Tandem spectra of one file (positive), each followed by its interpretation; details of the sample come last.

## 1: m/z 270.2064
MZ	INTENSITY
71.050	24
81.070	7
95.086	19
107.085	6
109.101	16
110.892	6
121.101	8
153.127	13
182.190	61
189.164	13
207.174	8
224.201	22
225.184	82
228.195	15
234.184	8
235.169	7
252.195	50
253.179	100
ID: Composition C15H28NO3+; not identified further. RT 2614 s.
Peak assignments: 71.050 = C4H7O+ | 81.070 = C6H9+ | 95.086 = C7H11+ | 107.085 = C8H11+ | 109.101 = C8H13+ | 121.101 = C9H13+ | 153.127 = C10H17O+ | 182.190 = C12H24N+ (C3H4O3 lost) | 189.164 = C14H21+ (CH7NO3 lost) | 207.174 = C14H23O+ (CH5NO2 lost) | 224.201 = C14H26NO+ (CH2O2 lost) | 225.184 = C14H25O2+ (CH3NO lost) | 228.195 = C13H26NO2+ (C2H2O lost) | 234.184 = C15H24NO+ (2 H2O lost) | 235.169 = C15H23O2+ (H2O + NH3 lost) | 252.195 = C15H26NO2+ (H2O lost) | 253.179 = C15H25O3+ (NH3 lost)

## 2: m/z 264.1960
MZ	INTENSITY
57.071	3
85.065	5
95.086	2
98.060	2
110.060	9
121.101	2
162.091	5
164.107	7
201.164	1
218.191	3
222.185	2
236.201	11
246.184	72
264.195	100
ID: Composition C16H26NO2+; not identified further. RT 2611 s.
Peak assignments: 85.065 = C5H9O+ | 110.060 = C6H8NO+ | 162.091 = C10H12NO+ | 164.107 = C10H14NO+ | 236.201 = C15H26NO+ (CO lost) | 246.184 = C16H24NO+ (H2O lost) | 264.195 = C16H26NO2+ precursor

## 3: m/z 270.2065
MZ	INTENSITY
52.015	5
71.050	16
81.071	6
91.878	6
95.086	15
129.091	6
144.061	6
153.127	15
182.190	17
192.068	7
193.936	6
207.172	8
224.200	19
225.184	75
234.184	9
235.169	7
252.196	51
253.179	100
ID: Likely formula C15H27NO3 ([M+H]+, ion C15H28NO3+). RT 2609 s.
Peak assignments: 71.050 = C4H7O+ | 81.071 = C6H9+ | 95.086 = C7H11+ | 129.091 = C7H13O2+ | 153.127 = C10H17O+ | 182.190 = C12H24N+ (C3H4O3 lost) | 207.172 = C14H23O+ (CH5NO2 lost) | 224.200 = C14H26NO+ (CH2O2 lost) | 225.184 = C14H25O2+ (CH3NO lost) | 234.184 = C15H24NO+ (2 H2O lost) | 235.169 = C15H23O2+ (H2O + NH3 lost) | 252.196 = C15H26NO2+ (H2O lost) | 253.179 = C15H25O3+ (NH3 lost)

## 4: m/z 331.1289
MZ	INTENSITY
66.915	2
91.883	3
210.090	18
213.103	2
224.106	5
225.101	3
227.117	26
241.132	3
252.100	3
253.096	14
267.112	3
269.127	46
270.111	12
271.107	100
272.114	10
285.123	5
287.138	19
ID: Likely formula C17H18N2O5 ([M+H]+, ion C17H19N2O5+). RT 2600 s.
Peak assignments: 210.090 = C14H12NO+ | 224.106 = C15H14NO+ | 227.117 = C14H15N2O+ | 253.096 = C15H13N2O2+ (C2H6O3 lost) | 269.127 = C16H17N2O2+ (CH2O3 lost) | 270.111 = C16H16NO3+ (CH3NO2 lost) | 271.107 = C15H15N2O3+ (C2H4O2 lost) | 285.123 = C16H17N2O3+ (CH2O2 lost) | 287.138 = C16H19N2O3+ (CO2 lost)

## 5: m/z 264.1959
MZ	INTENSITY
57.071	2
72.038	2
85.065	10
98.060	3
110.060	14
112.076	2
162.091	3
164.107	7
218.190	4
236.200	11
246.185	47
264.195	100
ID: Composition C16H26NO2+; not identified further. RT 2615 s.
Peak assignments: 57.071 = C4H9+ | 85.065 = C5H9O+ | 98.060 = C5H8NO+ | 110.060 = C6H8NO+ | 162.091 = C10H12NO+ | 164.107 = C10H14NO+ | 218.190 = C15H24N+ (CH2O2 lost) | 236.200 = C15H26NO+ (CO lost) | 246.185 = C16H24NO+ (H2O lost) | 264.195 = C16H26NO2+ precursor

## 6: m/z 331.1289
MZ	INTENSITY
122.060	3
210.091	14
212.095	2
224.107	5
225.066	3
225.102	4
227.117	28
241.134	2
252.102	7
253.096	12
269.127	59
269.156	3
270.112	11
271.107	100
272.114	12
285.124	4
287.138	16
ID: Likely formula C17H18N2O5 ([M+H]+, ion C17H19N2O5+). RT 2599 s.
Peak assignments: 210.091 = C14H12NO+ | 224.107 = C15H14NO+ | 225.102 = C14H13N2O+ | 227.117 = C14H15N2O+ | 252.102 = C16H14NO2+ (CH5NO3 lost) | 253.096 = C15H13N2O2+ (C2H6O3 lost) | 269.127 = C16H17N2O2+ (CH2O3 lost) | 270.112 = C16H16NO3+ (CH3NO2 lost) | 271.107 = C15H15N2O3+ (C2H4O2 lost) | 287.138 = C16H19N2O3+ (CO2 lost)

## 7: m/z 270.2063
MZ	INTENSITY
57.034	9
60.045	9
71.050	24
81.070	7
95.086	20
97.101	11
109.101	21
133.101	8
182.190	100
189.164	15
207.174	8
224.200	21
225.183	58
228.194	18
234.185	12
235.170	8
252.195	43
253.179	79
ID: Composition C15H28NO3+; not identified further. RT 2617 s.
Peak assignments: 57.034 = C3H5O+ | 60.045 = C2H6NO+ | 71.050 = C4H7O+ | 81.070 = C6H9+ | 95.086 = C7H11+ | 97.101 = C7H13+ | 109.101 = C8H13+ | 133.101 = C10H13+ | 182.190 = C12H24N+ (C3H4O3 lost) | 189.164 = C14H21+ (CH7NO3 lost) | 207.174 = C14H23O+ (CH5NO2 lost) | 224.200 = C14H26NO+ (CH2O2 lost) | 225.183 = C14H25O2+ (CH3NO lost) | 228.194 = C13H26NO2+ (C2H2O lost) | 234.185 = C15H24NO+ (2 H2O lost) | 235.170 = C15H23O2+ (H2O + NH3 lost) | 252.195 = C15H26NO2+ (H2O lost) | 253.179 = C15H25O3+ (NH3 lost)

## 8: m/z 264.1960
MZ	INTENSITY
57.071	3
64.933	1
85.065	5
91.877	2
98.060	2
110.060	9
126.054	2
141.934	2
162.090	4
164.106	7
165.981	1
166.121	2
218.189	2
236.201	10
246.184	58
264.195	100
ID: Composition C16H26NO2+; not identified further. RT 2613 s.
Peak assignments: 57.071 = C4H9+ | 85.065 = C5H9O+ | 110.060 = C6H8NO+ | 162.090 = C10H12NO+ | 164.106 = C10H14NO+ | 236.201 = C15H26NO+ (CO lost) | 246.184 = C16H24NO+ (H2O lost) | 264.195 = C16H26NO2+ precursor

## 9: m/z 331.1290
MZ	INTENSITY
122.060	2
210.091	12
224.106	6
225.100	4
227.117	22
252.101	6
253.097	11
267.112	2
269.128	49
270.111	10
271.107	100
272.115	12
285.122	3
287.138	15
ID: Likely formula C17H18N2O5 ([M+H]+, ion C17H19N2O5+). RT 2596 s.
Peak assignments: 210.091 = C14H12NO+ | 224.106 = C15H14NO+ | 225.100 = C14H13N2O+ | 227.117 = C14H15N2O+ | 252.101 = C16H14NO2+ (CH5NO3 lost) | 253.097 = C15H13N2O2+ (C2H6O3 lost) | 269.128 = C16H17N2O2+ (CH2O3 lost) | 270.111 = C16H16NO3+ (CH3NO2 lost) | 271.107 = C15H15N2O3+ (C2H4O2 lost) | 287.138 = C16H19N2O3+ (CO2 lost)

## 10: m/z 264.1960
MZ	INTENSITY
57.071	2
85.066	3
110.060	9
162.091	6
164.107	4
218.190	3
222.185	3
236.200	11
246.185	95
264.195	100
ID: Likely formula C16H25NO2 ([M+H]+, ion C16H26NO2+). RT 2607 s.
Peak assignments: 110.060 = C6H8NO+ | 162.091 = C10H12NO+ | 164.107 = C10H14NO+ | 236.200 = C15H26NO+ (CO lost) | 246.185 = C16H24NO+ (H2O lost) | 264.195 = C16H26NO2+ precursor

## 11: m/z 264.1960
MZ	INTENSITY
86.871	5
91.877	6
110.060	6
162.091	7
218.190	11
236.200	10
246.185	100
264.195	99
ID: Likely formula C16H25NO2 ([M+H]+, ion C16H26NO2+). RT 2599 s.
Peak assignments: 110.060 = C6H8NO+ | 162.091 = C10H12NO+ | 218.190 = C15H24N+ (CH2O2 lost) | 236.200 = C15H26NO+ (CO lost) | 246.185 = C16H24NO+ (H2O lost) | 264.195 = C16H26NO2+ precursor

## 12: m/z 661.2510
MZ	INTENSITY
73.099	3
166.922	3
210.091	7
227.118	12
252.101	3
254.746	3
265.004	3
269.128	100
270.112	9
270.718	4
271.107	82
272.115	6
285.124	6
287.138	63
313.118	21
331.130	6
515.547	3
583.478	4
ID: No annotation. RT 2594 s.

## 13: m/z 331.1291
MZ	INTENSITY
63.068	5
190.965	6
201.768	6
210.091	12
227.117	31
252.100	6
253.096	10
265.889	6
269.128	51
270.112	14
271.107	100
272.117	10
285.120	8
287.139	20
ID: Likely formula C17H18N2O5 ([M+H]+, ion C17H19N2O5+). RT 2601 s.
Peak assignments: 210.091 = C14H12NO+ | 227.117 = C14H15N2O+ | 252.100 = C16H14NO2+ (CH5NO3 lost) | 253.096 = C15H13N2O2+ (C2H6O3 lost) | 269.128 = C16H17N2O2+ (CH2O3 lost) | 270.112 = C16H16NO3+ (CH3NO2 lost) | 271.107 = C15H15N2O3+ (C2H4O2 lost) | 285.120 = C16H17N2O3+ (CH2O2 lost) | 287.139 = C16H19N2O3+ (CO2 lost)

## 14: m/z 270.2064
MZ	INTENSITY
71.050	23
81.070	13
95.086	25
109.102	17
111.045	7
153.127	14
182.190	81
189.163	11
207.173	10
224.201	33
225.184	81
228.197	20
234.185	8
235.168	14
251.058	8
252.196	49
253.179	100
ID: Composition C15H28NO3+; not identified further. RT 2616 s.
Peak assignments: 71.050 = C4H7O+ | 81.070 = C6H9+ | 95.086 = C7H11+ | 109.102 = C8H13+ | 111.045 = C6H7O2+ | 153.127 = C10H17O+ | 182.190 = C12H24N+ (C3H4O3 lost) | 189.163 = C14H21+ (CH7NO3 lost) | 207.173 = C14H23O+ (CH5NO2 lost) | 224.201 = C14H26NO+ (CH2O2 lost) | 225.184 = C14H25O2+ (CH3NO lost) | 228.197 = C13H26NO2+ (C2H2O lost) | 234.185 = C15H24NO+ (2 H2O lost) | 235.168 = C15H23O2+ (H2O + NH3 lost) | 252.196 = C15H26NO2+ (H2O lost) | 253.179 = C15H25O3+ (NH3 lost)

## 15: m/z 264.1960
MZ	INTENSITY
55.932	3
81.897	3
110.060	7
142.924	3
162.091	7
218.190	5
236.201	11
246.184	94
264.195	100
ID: Likely formula C16H25NO2 ([M+H]+, ion C16H26NO2+). RT 2603 s.
Peak assignments: 110.060 = C6H8NO+ | 162.091 = C10H12NO+ | 218.190 = C15H24N+ (CH2O2 lost) | 236.201 = C15H26NO+ (CO lost) | 246.184 = C16H24NO+ (H2O lost) | 264.195 = C16H26NO2+ precursor

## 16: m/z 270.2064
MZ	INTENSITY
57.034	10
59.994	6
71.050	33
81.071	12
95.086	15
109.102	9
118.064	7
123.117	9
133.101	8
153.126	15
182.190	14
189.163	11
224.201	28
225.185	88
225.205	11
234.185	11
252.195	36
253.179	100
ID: Likely formula C15H27NO3 ([M+H]+, ion C15H28NO3+). RT 2607 s.
Peak assignments: 57.034 = C3H5O+ | 71.050 = C4H7O+ | 81.071 = C6H9+ | 95.086 = C7H11+ | 109.102 = C8H13+ | 118.064 = C8H8N+ | 123.117 = C9H15+ | 133.101 = C10H13+ | 153.126 = C10H17O+ | 182.190 = C12H24N+ (C3H4O3 lost) | 189.163 = C14H21+ (CH7NO3 lost) | 224.201 = C14H26NO+ (CH2O2 lost) | 225.185 = C14H25O2+ (CH3NO lost) | 234.185 = C15H24NO+ (2 H2O lost) | 252.195 = C15H26NO2+ (H2O lost) | 253.179 = C15H25O3+ (NH3 lost)

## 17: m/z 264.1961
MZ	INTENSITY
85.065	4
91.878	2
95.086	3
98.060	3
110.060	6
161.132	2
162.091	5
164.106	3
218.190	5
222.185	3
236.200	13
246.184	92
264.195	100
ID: Likely formula C16H25NO2 ([M+H]+, ion C16H26NO2+). RT 2606 s.
Peak assignments: 85.065 = C5H9O+ | 110.060 = C6H8NO+ | 162.091 = C10H12NO+ | 218.190 = C15H24N+ (CH2O2 lost) | 236.200 = C15H26NO+ (CO lost) | 246.184 = C16H24NO+ (H2O lost) | 264.195 = C16H26NO2+ precursor

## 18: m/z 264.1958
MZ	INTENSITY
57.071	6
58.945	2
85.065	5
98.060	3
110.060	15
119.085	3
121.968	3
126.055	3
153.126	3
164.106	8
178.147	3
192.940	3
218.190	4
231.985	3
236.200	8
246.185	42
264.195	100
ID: Composition C16H26NO2+; not identified further. RT 2618 s.
Peak assignments: 57.071 = C4H9+ | 85.065 = C5H9O+ | 98.060 = C5H8NO+ | 110.060 = C6H8NO+ | 119.085 = C9H11+ | 126.055 = C6H8NO2+ | 153.126 = C10H17O+ | 164.106 = C10H14NO+ | 218.190 = C15H24N+ (CH2O2 lost) | 236.200 = C15H26NO+ (CO lost) | 246.185 = C16H24NO+ (H2O lost) | 264.195 = C16H26NO2+ precursor

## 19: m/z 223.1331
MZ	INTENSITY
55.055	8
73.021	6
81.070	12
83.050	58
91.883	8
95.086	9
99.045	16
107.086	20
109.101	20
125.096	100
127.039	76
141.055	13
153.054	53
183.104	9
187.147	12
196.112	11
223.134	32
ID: Composition C13H19O3+; not identified further. RT 2612 s.
Peak assignments: 55.055 = C4H7+ | 81.070 = C6H9+ | 83.050 = C5H7O+ | 95.086 = C7H11+ | 99.045 = C5H7O2+ | 107.086 = C8H11+ | 109.101 = C8H13+ | 125.096 = C8H13O+ (C5H6O2 lost) | 127.039 = C6H7O3+ (C7H12 lost) | 141.055 = C7H9O3+ (C6H10 lost) | 153.054 = C8H9O3+ (C5H10 lost) | 223.134 = C13H19O3+ precursor

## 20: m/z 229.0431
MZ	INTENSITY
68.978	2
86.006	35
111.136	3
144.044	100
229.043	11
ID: Likely formula C12H8N2OS ([M+H]+, ion C12H9N2OS+). RT 2618 s.
Peak assignments: 86.006 = C3H4NS+ | 144.044 = C9H6NO+ (C3H3NS lost) | 229.043 = C12H9N2OS+ precursor
Structure candidates for C12H8N2OS [M+H]+, most likely first: Indothiazinone, O=C(c1nccs1)c1c[nH]c2ccccc12, p=44% | 2-(1-benzofuran-3-yl)-1H-pyrimidine-6-thione, S=c1ccnc(-c2coc3ccccc23)[nH]1, p=17% | 2-(1-benzofuran-2-yl)-1H-pyrimidine-6-thione, S=c1ccnc(-c2cc3ccccc3o2)[nH]1, p=7% | other, p=32%

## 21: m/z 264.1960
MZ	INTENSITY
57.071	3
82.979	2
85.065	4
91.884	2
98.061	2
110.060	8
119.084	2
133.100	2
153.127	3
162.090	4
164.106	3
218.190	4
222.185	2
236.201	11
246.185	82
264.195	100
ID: Composition C16H26NO2+; not identified further. RT 2608 s.
Peak assignments: 57.071 = C4H9+ | 85.065 = C5H9O+ | 110.060 = C6H8NO+ | 153.127 = C10H17O+ | 162.090 = C10H12NO+ | 218.190 = C15H24N+ (CH2O2 lost) | 236.201 = C15H26NO+ (CO lost) | 246.185 = C16H24NO+ (H2O lost) | 264.195 = C16H26NO2+ precursor

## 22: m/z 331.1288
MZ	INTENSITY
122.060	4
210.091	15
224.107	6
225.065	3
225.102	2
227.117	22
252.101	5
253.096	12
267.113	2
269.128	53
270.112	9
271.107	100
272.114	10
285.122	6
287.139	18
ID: Likely formula C17H18N2O5 ([M+H]+, ion C17H19N2O5+). RT 2593 s.
Peak assignments: 210.091 = C14H12NO+ | 224.107 = C15H14NO+ | 227.117 = C14H15N2O+ | 252.101 = C16H14NO2+ (CH5NO3 lost) | 253.096 = C15H13N2O2+ (C2H6O3 lost) | 269.128 = C16H17N2O2+ (CH2O3 lost) | 270.112 = C16H16NO3+ (CH3NO2 lost) | 271.107 = C15H15N2O3+ (C2H4O2 lost) | 285.122 = C16H17N2O3+ (CH2O2 lost) | 287.139 = C16H19N2O3+ (CO2 lost)

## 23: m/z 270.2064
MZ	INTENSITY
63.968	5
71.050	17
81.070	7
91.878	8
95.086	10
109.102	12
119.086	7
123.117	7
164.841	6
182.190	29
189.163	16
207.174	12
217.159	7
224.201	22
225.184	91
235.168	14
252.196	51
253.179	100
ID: Likely formula C15H27NO3 ([M+H]+, ion C15H28NO3+). RT 2611 s.
Peak assignments: 71.050 = C4H7O+ | 81.070 = C6H9+ | 95.086 = C7H11+ | 109.102 = C8H13+ | 119.086 = C9H11+ | 123.117 = C9H15+ | 182.190 = C12H24N+ (C3H4O3 lost) | 189.163 = C14H21+ (CH7NO3 lost) | 207.174 = C14H23O+ (CH5NO2 lost) | 217.159 = C15H21O+ (2 H2O + NH3 lost) | 224.201 = C14H26NO+ (CH2O2 lost) | 225.184 = C14H25O2+ (CH3NO lost) | 235.168 = C15H23O2+ (H2O + NH3 lost) | 252.196 = C15H26NO2+ (H2O lost) | 253.179 = C15H25O3+ (NH3 lost)

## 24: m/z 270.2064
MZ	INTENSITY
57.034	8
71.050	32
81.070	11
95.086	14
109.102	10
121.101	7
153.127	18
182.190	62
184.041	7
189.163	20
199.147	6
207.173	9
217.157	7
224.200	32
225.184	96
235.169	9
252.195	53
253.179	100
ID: Composition C15H28NO3+; not identified further. RT 2613 s.
Peak assignments: 57.034 = C3H5O+ | 71.050 = C4H7O+ | 81.070 = C6H9+ | 95.086 = C7H11+ | 109.102 = C8H13+ | 121.101 = C9H13+ | 153.127 = C10H17O+ | 182.190 = C12H24N+ (C3H4O3 lost) | 189.163 = C14H21+ (CH7NO3 lost) | 199.147 = C15H19+ (H9NO3 lost) | 207.173 = C14H23O+ (CH5NO2 lost) | 217.157 = C15H21O+ (2 H2O + NH3 lost) | 224.200 = C14H26NO+ (CH2O2 lost) | 225.184 = C14H25O2+ (CH3NO lost) | 235.169 = C15H23O2+ (H2O + NH3 lost) | 252.195 = C15H26NO2+ (H2O lost) | 253.179 = C15H25O3+ (NH3 lost)

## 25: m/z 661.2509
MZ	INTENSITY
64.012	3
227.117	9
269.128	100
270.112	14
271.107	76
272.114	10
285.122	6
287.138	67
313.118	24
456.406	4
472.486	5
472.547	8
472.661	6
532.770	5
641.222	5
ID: No confident match or formula. RT 2595 s.

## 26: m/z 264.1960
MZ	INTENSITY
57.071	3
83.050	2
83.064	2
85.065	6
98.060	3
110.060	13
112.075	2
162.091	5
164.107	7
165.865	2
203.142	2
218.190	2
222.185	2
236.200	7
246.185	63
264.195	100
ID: Composition C16H26NO2+; not identified further. RT 2614 s.
Peak assignments: 57.071 = C4H9+ | 85.065 = C5H9O+ | 98.060 = C5H8NO+ | 110.060 = C6H8NO+ | 162.091 = C10H12NO+ | 164.107 = C10H14NO+ | 236.200 = C15H26NO+ (CO lost) | 246.185 = C16H24NO+ (H2O lost) | 264.195 = C16H26NO2+ precursor

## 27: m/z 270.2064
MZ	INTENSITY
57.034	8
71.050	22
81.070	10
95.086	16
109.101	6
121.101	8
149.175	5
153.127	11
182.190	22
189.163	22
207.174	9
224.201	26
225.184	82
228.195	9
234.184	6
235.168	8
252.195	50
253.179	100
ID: Composition C15H28NO3+; not identified further. RT 2610 s.
Peak assignments: 57.034 = C3H5O+ | 71.050 = C4H7O+ | 81.070 = C6H9+ | 95.086 = C7H11+ | 109.101 = C8H13+ | 121.101 = C9H13+ | 153.127 = C10H17O+ | 182.190 = C12H24N+ (C3H4O3 lost) | 189.163 = C14H21+ (CH7NO3 lost) | 207.174 = C14H23O+ (CH5NO2 lost) | 224.201 = C14H26NO+ (CH2O2 lost) | 225.184 = C14H25O2+ (CH3NO lost) | 228.195 = C13H26NO2+ (C2H2O lost) | 234.184 = C15H24NO+ (2 H2O lost) | 235.168 = C15H23O2+ (H2O + NH3 lost) | 252.195 = C15H26NO2+ (H2O lost) | 253.179 = C15H25O3+ (NH3 lost)

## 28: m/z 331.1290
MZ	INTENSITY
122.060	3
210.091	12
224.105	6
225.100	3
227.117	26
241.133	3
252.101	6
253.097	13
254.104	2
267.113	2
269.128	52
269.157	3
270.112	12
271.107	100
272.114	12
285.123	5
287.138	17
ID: Likely formula C17H18N2O5 ([M+H]+, ion C17H19N2O5+). RT 2597 s.
Peak assignments: 210.091 = C14H12NO+ | 224.105 = C15H14NO+ | 227.117 = C14H15N2O+ | 252.101 = C16H14NO2+ (CH5NO3 lost) | 253.097 = C15H13N2O2+ (C2H6O3 lost) | 269.128 = C16H17N2O2+ (CH2O3 lost) | 270.112 = C16H16NO3+ (CH3NO2 lost) | 271.107 = C15H15N2O3+ (C2H4O2 lost) | 285.123 = C16H17N2O3+ (CH2O2 lost) | 287.138 = C16H19N2O3+ (CO2 lost)

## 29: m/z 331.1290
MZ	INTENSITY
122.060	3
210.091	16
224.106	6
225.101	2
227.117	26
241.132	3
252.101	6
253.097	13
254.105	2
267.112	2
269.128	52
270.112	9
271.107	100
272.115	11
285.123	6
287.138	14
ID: Likely formula C17H18N2O5 ([M+H]+, ion C17H19N2O5+). RT 2594 s.
Peak assignments: 210.091 = C14H12NO+ | 224.106 = C15H14NO+ | 227.117 = C14H15N2O+ | 252.101 = C16H14NO2+ (CH5NO3 lost) | 253.097 = C15H13N2O2+ (C2H6O3 lost) | 269.128 = C16H17N2O2+ (CH2O3 lost) | 270.112 = C16H16NO3+ (CH3NO2 lost) | 271.107 = C15H15N2O3+ (C2H4O2 lost) | 285.123 = C16H17N2O3+ (CH2O2 lost) | 287.138 = C16H19N2O3+ (CO2 lost)

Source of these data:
Source: Streptomyces coelicolor
Instrument: Diones UltiMate 3000
Study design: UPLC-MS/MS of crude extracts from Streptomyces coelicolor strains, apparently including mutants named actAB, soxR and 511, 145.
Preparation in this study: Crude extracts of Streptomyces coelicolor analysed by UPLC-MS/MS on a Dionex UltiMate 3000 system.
Project: Streptomyces data August 2019
